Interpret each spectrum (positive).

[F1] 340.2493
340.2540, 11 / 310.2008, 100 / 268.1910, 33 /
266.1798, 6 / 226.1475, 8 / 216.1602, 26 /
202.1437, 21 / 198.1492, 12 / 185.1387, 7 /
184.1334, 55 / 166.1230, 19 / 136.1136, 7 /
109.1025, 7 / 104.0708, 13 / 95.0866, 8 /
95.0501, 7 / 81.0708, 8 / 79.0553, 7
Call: Ion C19H34NO4+, likely [M+H]+ of C19H33NO4; structure open. RT 3.4 min.
Peaks:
- m/z 81.0708 C6H9+
- m/z 95.0501 C6H7O+
- m/z 104.0708 C4H10NO2+
- m/z 166.1230 C10H16NO+
- m/z 184.1334 C10H18NO2+
- m/z 198.1492 C11H20NO2+
- m/z 202.1437 C10H20NO3+
- m/z 216.1602 C11H22NO3+
- m/z 268.1910 C15H26NO3+ (C4H8O lost)
- m/z 310.2008 C17H28NO4+ (C2H6 lost)

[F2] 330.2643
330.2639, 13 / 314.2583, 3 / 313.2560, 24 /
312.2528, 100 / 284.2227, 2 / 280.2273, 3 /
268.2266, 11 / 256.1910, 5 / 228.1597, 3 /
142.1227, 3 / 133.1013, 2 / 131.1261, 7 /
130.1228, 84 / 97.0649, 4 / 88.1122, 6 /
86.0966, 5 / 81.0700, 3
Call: Composition C18H36NO4+; not identified further. RT 3.5 min.
Peaks:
- m/z 86.0966 C5H12N+
- m/z 88.1122 C5H14N+
- m/z 130.1228 C7H16NO+
- m/z 256.1910 C14H26NO3+ (C4H10O lost)
- m/z 268.2266 C16H30NO2+ (C2H6O2 lost)
- m/z 312.2528 C18H34NO3+ (H2O lost)
- m/z 330.2639 C18H36NO4+ (precursor)

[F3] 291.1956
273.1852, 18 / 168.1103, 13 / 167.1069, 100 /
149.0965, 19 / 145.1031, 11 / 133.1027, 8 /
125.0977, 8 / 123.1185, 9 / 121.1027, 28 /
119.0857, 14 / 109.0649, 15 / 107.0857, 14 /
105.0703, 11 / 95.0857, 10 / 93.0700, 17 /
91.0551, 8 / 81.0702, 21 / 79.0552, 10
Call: Composition C18H27O3+; not identified further. RT 3.5 min.
Peaks:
- m/z 79.0552 C6H7+
- m/z 81.0702 C6H9+
- m/z 91.0551 C7H7+
- m/z 93.0700 C7H9+
- m/z 95.0857 C7H11+
- m/z 105.0703 C8H9+
- m/z 107.0857 C8H11+
- m/z 109.0649 C7H9O+
- m/z 119.0857 C9H11+
- m/z 149.0965 C10H13O+
- m/z 167.1069 C10H15O2+
- m/z 273.1852 C18H25O2+ (H2O lost)

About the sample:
Source: Zea mays
Mass spectrometer: Q-Exactive
Preparation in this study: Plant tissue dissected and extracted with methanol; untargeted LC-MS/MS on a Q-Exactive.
Extract: methanol
Material: corn plant tissue
Treatment: untreated control
Dataset: Corn-Bacillus Interaction V
